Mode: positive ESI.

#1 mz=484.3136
Mz:84.083; abundance:14,
Mz:86.097; abundance:44; assignment:C5H12N+,
Mz:129.102; abundance:44; assignment:C6H13N2O+,
Mz:130.087; abundance:39; assignment:C6H12NO2+,
Mz:147.113; abundance:66; assignment:C6H15N2O2+,
Mz:169.135; abundance:20; assignment:C9H17N2O+,
Mz:197.128; abundance:33; assignment:C10H17N2O2+,
Mz:225.123; abundance:11; assignment:C11H17N2O3+,
Mz:260.196; abundance:28; assignment:C12H26N3O3+,
Mz:484.313; abundance:100; assignment:precursor
Annotation?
C23H42N5O6+; most likely C23H41N5O6 as [M+H]+. No structure assigned. Likely class: Polypeptides. Confidence 0.92. Retention 3.5 min.
Candidates for C23H41N5O6 [M+H]+, with the chance of each: CCC(C)C(NC(=O)C1CCC(=O)N1)C(=O)NC(CC(C)C)C(=O)NC(CCCCN)C(=O)O (in silico) (0.05); CC(C)CC(NC(=O)C(CC(C)C)NC(=O)C1CCC(=O)N1)C(=O)NC(CCCCN)C(=O)O (in silico) (0.05); not listed (0.90)

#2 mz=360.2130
Mz:86.097; abundance:100; assignment:C5H12N+,
Mz:110.070; abundance:19,
Mz:120.082; abundance:42; assignment:C8H10N+,
Mz:129.103; abundance:21; assignment:C6H13N2O+,
Mz:132.102; abundance:39; assignment:C6H14NO2+,
Mz:141.105; abundance:21,
Mz:201.125; abundance:66,
Mz:212.093; abundance:19; assignment:C10H14NO4+ loss of C6H16N2O2,
Mz:229.119; abundance:25; assignment:C10H17N2O4+ loss of C6H13NO2,
Mz:247.128; abundance:41; assignment:C10H19N2O5+ loss of C6H11NO
What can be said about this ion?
C16H30N3O6+; most likely C16H29N3O6 as [M+H]+. No structure assigned. Confidence 0.93. Retention 3.5 min.

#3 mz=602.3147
Mz:86.097; abundance:21; assignment:C5H12N+,
Mz:202.083; abundance:33; assignment:C7H12N3O4+,
Mz:230.077; abundance:100; assignment:C8H12N3O5+,
Mz:242.150; abundance:49; assignment:C11H20N3O3+,
Mz:243.135; abundance:33,
Mz:257.113; abundance:21; assignment:C11H17N2O5+,
Mz:260.161; abundance:23,
Mz:337.155; abundance:17,
Mz:343.162; abundance:48,
Mz:493.207; abundance:16; assignment:C23H31N3O9+•
Best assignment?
C25H44N7O10+; most likely C25H43N7O10 as [M+H]+. No structure assigned. Confidence 0.96. Retention 3.6 min.

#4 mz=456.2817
Mz:70.066; abundance:51; assignment:C4H8N+,
Mz:183.149; abundance:98; assignment:C10H19N2O+,
Mz:195.076; abundance:87; assignment:C9H11N2O3+,
Mz:212.102; abundance:46,
Mz:220.145; abundance:53; assignment:C12H18N3O+,
Mz:221.129; abundance:82; assignment:C12H17N2O2+,
Mz:266.150; abundance:100; assignment:C13H20N3O3+ loss of C8H18N2O3,
Mz:308.162; abundance:88,
Mz:325.188; abundance:52; assignment:C15H25N4O4+ loss of C6H13NO2,
Mz:422.228; abundance:65
Which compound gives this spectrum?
C21H38N5O6+; most likely C21H37N5O6 as [M+H]+. No structure assigned. Confidence 0.99. Retention 3.7 min.
Candidates for C21H37N5O6 [M+H]+, with the chance of each: CC(C)CC(NC(=O)C(CC(C)C)NC(=O)C1CCCN1C(=O)C(N)CC(N)=O)C(=O)O (in silico) (0.06); CCC(C)C(NC(=O)C(CC(C)C)NC(=O)C1CCCN1C(=O)C(N)CC(N)=O)C(=O)O (in silico) (0.04); CCC(C)C(NC(=O)C1CCCN1C(=O)C(N)CC(N)=O)C(=O)NC(CC(C)C)C(=O)O (in silico) (0.03); not listed (0.87)

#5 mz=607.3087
Mz:120.080; abundance:100; assignment:C8H10N+,
Mz:157.133; abundance:89; assignment:C8H17N2O+,
Mz:185.129; abundance:60; assignment:C9H17N2O2+,
Mz:187.071; abundance:48,
Mz:201.087; abundance:55; assignment:C8H13N2O4+,
Mz:205.096; abundance:57; assignment:C9H11N5O+•,
Mz:219.098; abundance:23; assignment:C8H15N2O5+,
Mz:276.118; abundance:23,
Mz:334.140; abundance:64; assignment:C16H20N3O5+,
Mz:423.186; abundance:41; assignment:C19H27N4O7+ loss of C9H16N2O2
Best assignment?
C28H43N6O9+; most likely C28H42N6O9 as [M+H]+. No structure assigned. Likely class: Polypeptides. Confidence 0.97. Retention 3.7 min.
Candidates for C28H42N6O9 [M+H]+, with the chance of each: CC(C)CC(NC(=O)C(C)N)C(=O)NC(Cc1ccccc1)C(=O)NCC(=O)NC(CCC(=O)O)C(=O)NC(C)C(=O)O (in silico) (0.11); CCC(C)C(NC(=O)C(C)N)C(=O)NC(Cc1ccccc1)C(=O)NCC(=O)NC(CCC(=O)O)C(=O)NC(C)C(=O)O (in silico) (0.05); not listed (0.84)

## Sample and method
Source given for the study: food metagenome
Acquired on: maXis
Method: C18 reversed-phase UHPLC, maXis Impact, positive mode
Material: beef
Extract: ethanol
Title: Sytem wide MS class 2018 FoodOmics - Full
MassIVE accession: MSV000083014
